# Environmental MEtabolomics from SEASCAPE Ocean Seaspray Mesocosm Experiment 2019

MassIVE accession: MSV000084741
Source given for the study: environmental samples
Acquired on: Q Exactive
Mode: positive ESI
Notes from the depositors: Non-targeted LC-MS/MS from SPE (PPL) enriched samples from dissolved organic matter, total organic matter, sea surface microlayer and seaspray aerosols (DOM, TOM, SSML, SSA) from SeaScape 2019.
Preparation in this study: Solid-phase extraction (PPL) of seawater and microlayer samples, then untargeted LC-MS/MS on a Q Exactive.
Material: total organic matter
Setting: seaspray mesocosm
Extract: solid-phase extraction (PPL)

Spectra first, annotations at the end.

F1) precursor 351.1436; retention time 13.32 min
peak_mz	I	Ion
69.070	157	C5H9+
117.055	83	C5H9O3+
149.023	411	C8H5O3+
163.039	1000	C9H7O3+ (C9H16O4 lost)
193.050	106	C10H9O4+ (C8H14O3 lost)
207.065	335	C11H11O4+ (C7H12O3 lost)
217.086	960	C13H13O3+ (C5H10O4 lost)
261.112	64	C15H17O4+ (C3H6O3 lost)
283.081	239	C13H15O7+ (C5H8 lost)
351.145	63	C18H23O7+ (precursor)
F2) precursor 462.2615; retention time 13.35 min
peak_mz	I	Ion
86.096	95	C5H12N+
104.107	384	C5H14NO+
125.000	56	C2H6O4P+
184.073	1000	C5H15NO4P+
F3) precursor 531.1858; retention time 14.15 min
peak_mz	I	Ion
133.028	116	C8H5O2+
143.049	53	C10H7O+
149.023	1000	C8H5O3+
171.044	102	C11H7O2+
175.039	69	C10H7O3+
177.055	34
189.055	399	C11H9O3+
193.050	589	C10H9O4+
207.066	39
219.067	35
233.081	110	C13H13O4+
255.087	86	C12H15O6+
281.102	89	C14H17O6+
341.066	408	C18H13O7+ (C9H18O4 lost)
359.077	264	C18H15O8+ (C9H16O3 lost)
381.097	33
385.092	548	C20H17O8+ (C7H14O3 lost)
429.118	350	C22H21O9+ (C5H10O2 lost)
473.144	75	C24H25O10+ (C3H6O lost)
F4) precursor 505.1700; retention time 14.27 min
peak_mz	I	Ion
129.052	43
149.023	202	C8H5O3+
163.039	1000	C9H7O3+
193.050	264	C10H9O4+
207.065	635	C11H11O4+
227.053	293
255.085	33
281.102	604	C14H17O6+
325.126	79
341.065	43	C18H13O7+ (C7H16O4 lost)
355.082	107	C19H15O7+ (C6H14O4 lost)
359.077	31
385.094	72
429.118	55	C22H21O9+ (C3H8O2 lost)
443.134	116	C23H23O9+ (C2H6O2 lost)
505.177	133
F5) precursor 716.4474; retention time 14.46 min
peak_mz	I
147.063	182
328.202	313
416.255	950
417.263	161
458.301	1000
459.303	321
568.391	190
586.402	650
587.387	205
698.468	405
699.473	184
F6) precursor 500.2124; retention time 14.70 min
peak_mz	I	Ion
113.023	76	C5H5O3+
117.055	105	C5H9O3+
149.023	143	C8H5O3+
157.050	172	C7H9O4+
163.039	468	C9H7O3+
171.065	61	C8H11O4+
173.078	37
193.049	119	C10H9O4+
207.065	1000	C11H11O4+
235.096	149	C13H15O4+
239.052	60
255.085	33
271.079	128
272.081	30
283.080	76	C13H15O7+
295.118	50	C15H19O6+
309.097	365	C15H17O7+ (C8H17NO4 lost)
393.119	86
F7) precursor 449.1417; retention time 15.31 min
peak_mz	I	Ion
73.063	38
145.088	31
149.023	68	C8H5O3+
167.068	68	C7H12NaO3+
305.063	1000	C13H14NaO7+ (C7H12O3 lost)
306.067	132
333.094	50	C15H18NaO7+ (C5H8O3 lost)
449.141	950	C20H26NaO10+ (precursor)
F8) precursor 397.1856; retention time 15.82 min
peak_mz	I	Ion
59.049	223	C3H7O+
73.065	869	C4H9O+
85.064	36
87.044	187	C4H7O2+
115.075	44	C6H11O2+
135.080	39
145.086	159	C7H13O3+
149.023	1000	C8H5O3+
159.116	39
163.039	108	C9H7O3+
167.033	38
189.055	260	C11H9O3+
199.111	35
207.065	86	C11H11O4+ (C9H18O4 lost)
221.081	113	C12H13O4+ (C8H16O4 lost)
235.096	36
249.076	307	C13H13O5+ (C7H16O3 lost)
253.107	380	C13H17O5+ (C7H12O3 lost)
281.102	438	C14H17O6+ (C6H12O2 lost)
293.139	188	C16H21O5+ (C4H8O3 lost)
307.119	33
321.133	290	C17H21O6+ (C3H8O2 lost)
F9) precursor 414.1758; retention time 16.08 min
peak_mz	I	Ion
117.055	168	C5H9O3+
149.023	117	C8H5O3+
163.039	1000	C9H7O3+
193.050	48	C10H9O4+
207.065	281	C11H11O4+
249.076	214	C13H13O5+ (C6H15NO4 lost)
281.102	298	C14H17O6+ (C5H11NO3 lost)
283.081	719	C13H15O7+ (C6H13NO2 lost)
307.118	187	C16H19O6+ (C3H9NO3 lost)
F10) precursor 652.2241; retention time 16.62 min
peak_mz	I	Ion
59.049	85	C3H7O+
117.055	702	C5H9O3+
149.023	86	C8H5O3+
163.039	1000	C9H7O3+
184.074	64
193.050	115	C10H9O4+
207.065	101	C11H11O4+
221.045	40
283.082	75	C13H15O7+
309.097	704	C15H17O7+
355.082	81	C19H15O7+
417.118	54	C21H21O9+
443.135	84
501.139	78	C25H25O11+ (C5H13NO4 lost)
F11) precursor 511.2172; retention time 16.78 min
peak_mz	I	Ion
57.033	57	C3H5O+
59.049	77	C3H7O+
85.028	34
113.023	357	C5H5O3+
115.075	33
149.024	1000	C8H5O3+
157.122	36
163.039	282	C9H7O3+
171.065	279	C8H11O4+
189.055	341	C11H9O3+
207.065	777	C11H11O4+
208.068	38
221.081	140	C12H13O4+
247.097	104	C14H15O4+
265.107	40
319.082	48	C16H15O7+ (C9H20O4 lost)
323.149	318	C17H23O6+ (C8H12O5 lost)
F12) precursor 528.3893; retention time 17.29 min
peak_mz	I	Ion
67.054	253	C5H7+
69.070	184	C5H9+
73.028	289	C3H5O2+
81.070	526	C6H9+
93.070	174	C7H9+
95.085	549	C7H11+
101.060	188	C5H9O2+
104.107	371	C5H14NO+
107.085	188	C8H11+
109.101	318	C8H13+
121.101	210	C9H13+
123.117	218	C9H15+
135.117	169	C10H15+
147.117	147	C11H15+
149.023	282	C8H5O3+
163.039	151	C9H7O3+
189.055	143	C11H9O3+
192.123	230	C8H18NO4+
337.274	776	C21H37O3+ (C8H17NO4 lost)
338.277	162
365.269	1000	C22H37O4+ (C7H17NO3 lost)
366.272	215
F13) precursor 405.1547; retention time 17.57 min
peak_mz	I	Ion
69.070	141	C5H9+
113.023	89	C5H5O3+
149.023	106	C8H5O3+
163.039	1000	C9H7O3+
164.043	36
181.050	160	C9H9O4+
189.055	380	C11H9O3+
249.112	79	C14H17O4+ (C7H8O4 lost)
405.154	34	C21H25O8+ (precursor)
F14) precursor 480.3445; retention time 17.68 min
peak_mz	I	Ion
86.096	123	C5H12N+
104.107	1000	C5H14NO+
125.000	95	C2H6O4P+
184.073	464	C5H15NO4P+
F15) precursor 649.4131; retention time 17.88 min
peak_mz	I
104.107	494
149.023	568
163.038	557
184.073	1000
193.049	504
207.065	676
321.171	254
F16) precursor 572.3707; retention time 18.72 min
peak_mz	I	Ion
86.096	120	C5H12N+
104.107	355	C5H14NO+
125.000	77	C2H6O4P+
184.073	1000	C5H15NO4P+
F17) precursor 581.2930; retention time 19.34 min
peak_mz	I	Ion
139.000	60	C4H4NaO4+
157.084	125	C6H14NaO3+
237.074	173	C10H14NaO5+
255.084	1000	C10H16NaO6+
256.087	72
349.199	190	C18H30NaO5+
353.085	312	C14H18NaO9+
353.157	252	C16H26NaO7+
354.088	35
354.159	39
367.210	226	C18H32NaO6+
368.213	35
371.168	182	C16H28NaO8+
465.210	286	C22H34NaO9+ (C6H12O2 lost)
466.214	53
469.169	191	C20H30NaO11+ (C8H16 lost)
581.294	168	C28H46NaO11+ (precursor)
F18) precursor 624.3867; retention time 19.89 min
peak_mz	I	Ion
69.070	96	C5H9+
71.085	189	C5H11+
81.070	162	C6H9+
83.085	661	C6H11+
85.101	161	C6H13+
95.085	289	C7H11+
109.101	190	C8H13+
111.080	774	C7H11O+
123.117	108	C9H15+
129.091	146	C7H13O2+
139.075	536	C8H11O2+
143.107	250	C8H15O2+
157.086	677	C8H13O3+
182.118	131	C10H16NO2+
184.073	94	C5H15NO4P+
189.112	1000	C9H17O4+
214.144	223	C11H20NO3+
239.236	127	C16H31O+
245.138	235	C12H21O5+
282.278	95	C18H36NO+
313.274	179	C19H37O3+
483.368	482	C28H51O6+ (C2H8NO4P lost)
F19) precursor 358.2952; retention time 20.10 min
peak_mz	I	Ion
69.070	42	C5H9+
81.070	50	C6H9+
83.085	58	C6H11+
90.055	1000	C3H8NO2+
95.085	58	C7H11+
97.101	65	C7H13+
109.101	32
111.117	32
121.101	82	C9H13+
135.117	65	C10H15+
149.133	36
185.096	31
233.227	34
280.264	61	C18H34NO+ (C2H6O3 lost)
F20) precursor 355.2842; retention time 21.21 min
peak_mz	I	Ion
67.054	263	C5H7+
69.070	684	C5H9+
81.070	896	C6H9+
83.085	777	C6H11+
93.070	270	C7H9+
95.085	1000	C7H11+
97.101	864	C7H13+
107.086	308	C8H11+
109.101	795	C8H13+
111.117	263	C8H15+
119.086	402	C9H11+
121.101	444	C9H13+
123.117	493	C9H15+
133.101	728	C10H13+
135.117	322	C10H15+
147.117	579	C11H15+
149.133	312	C11H17+
161.133	450	C12H17+ (C9H22O4 lost)
163.148	267	C12H19+ (C9H20O4 lost)
175.148	277	C13H19+ (C8H20O4 lost)
245.227	670	C18H29+ (C3H10O4 lost)
263.237	339	C18H31O+ (C3H8O3 lost)
F21) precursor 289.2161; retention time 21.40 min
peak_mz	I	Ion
109.065	106	C7H9O+ (C12H20O lost)
151.076	217	C9H11O2+ (C10H18 lost)
165.128	43	C11H17O+ (C8H12O lost)
177.091	37
191.107	1000	C12H15O2+ (C7H14 lost)
193.123	543	C12H17O2+ (C7H12 lost)
207.138	59	C13H19O2+ (C6H10 lost)
219.138	206	C14H19O2+ (C5H10 lost)
289.217	602	C19H29O2+ (precursor)
F22) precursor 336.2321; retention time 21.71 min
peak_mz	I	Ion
238.123	14	C16H16NO+ (C7H14 lost)
280.170	342	C19H22NO+ (C4H8 lost)
281.173	80
294.182	14
321.206	11
336.233	1000	C23H30NO+ (precursor)
F23) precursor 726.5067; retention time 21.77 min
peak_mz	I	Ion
60.080	36
86.096	175	C5H12N+
125.000	139	C2H6O4P+
184.073	1000	C5H15NO4P+
F24) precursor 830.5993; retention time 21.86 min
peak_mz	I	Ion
85.028	44	C4H5O2+
99.044	69	C5H7O2+
127.039	63	C6H7O3+
224.238	176	C15H30N+
236.238	1000	C16H30N+
237.241	43
254.248	110	C16H32NO+
F25) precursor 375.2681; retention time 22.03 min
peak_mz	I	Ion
69.070	222	C5H9+
71.085	198	C5H11+
81.070	201	C6H9+
83.085	268	C6H11+
91.054	215	C7H7+
95.086	104	C7H11+
105.070	428	C8H9+
107.086	126	C8H11+
109.101	203	C8H13+
119.085	109	C9H11+
171.080	759	C12H11O+
207.117	154	C16H15+ (C11H20O lost)
209.097	116
221.096	498	C16H13O+ (C11H22 lost)
221.132	166	C17H17+ (C10H18O lost)
231.117	119	C18H15+ (C9H20O lost)
245.132	301	C19H17+ (C8H18O lost)
249.129	139
263.143	613	C19H19O+ (C8H16 lost)
265.161	110
283.208	106
375.269	1000	C27H35O+ (precursor)

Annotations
F1 (351.1436): C18H23O7+; most likely C18H22O7 as [M+H]+. No structure assigned. Class: Benzene and substituted derivatives.
F2 (462.2615): LPC 14:3, C22H40NO7P, [M+H]+; lysophosphatidylcholine by its class-specific fragments.
F3 (531.1858): Best ion formula, uncertain: C27H31O11+.
F4 (505.1700): C25H29O11+; most likely C25H28O11 as [M+H]+. No structure assigned.
Ranked candidates for C25H28O11 [M+H]+: 0.21 Cochphthester B, COC(=O)c1ccccc1C(=O)OCCOCCOC(=O)c1ccccc1C(=O)OCCOCCO; 0.79 other
F5 (716.4474): Not annotated.
F6 (500.2124): C23H34NO11+; most likely C23H30O11 as [M+NH4]+. No structure assigned.
F7 (449.1417): C20H26NaO10+; most likely C20H26O10 as [M+Na]+. No structure assigned. This ion alone may not settle the call.
F8 (397.1856): C20H29O8+; most likely C20H28O8 as [M+H]+. No structure assigned.
F9 (414.1758): C19H28NO9+; most likely C19H24O9 as [M+NH4]+. No structure assigned.
F10 (652.2241): C30H38NO15+; most likely C30H34O15 as [M+NH4]+. No structure assigned.
F11 (511.2172): Composition C25H35O11+; not identified further. This ion alone may not settle the call.
F12 (528.3893): Composition C29H54NO7+; not identified further. Class: Fatty Acyls.
F13 (405.1547): Best ion formula, uncertain: C21H25O8+.
F14 (480.3445): Composition C24H51NO6P+; not identified further. Class: Glycerophospholipids.
F15 (649.4131): No confident match or formula.
F16 (572.3707): Level 3: LPC 22:4 | C30H54NO7P | [M+H]+.
F17 (581.2930): C28H46NaO11+; most likely C28H46O11 as [M+Na]+. No structure assigned.
F18 (624.3867): Composition C30H59NO10P+; not identified further.
F19 (358.2952): Composition C20H40NO4+; not identified further.
F20 (355.2842): Composition C21H39O4+; not identified further.
F21 (289.2161): Composition C19H29O2+; not identified further.
F22 (336.2321): Composition C23H30NO+; not identified further.
F23 (726.5067): C40H73NO8P+; most likely C40H72NO8P as [M+H]+. No structure assigned. Class: Glycerophospholipids.
F24 (830.5993): C45H84NO12+; most likely C45H85NO13 as [M+H-H2O]+. No structure assigned. Class: Sphingolipids.
F25 (375.2681): Best ion formula, uncertain: C27H35O+.
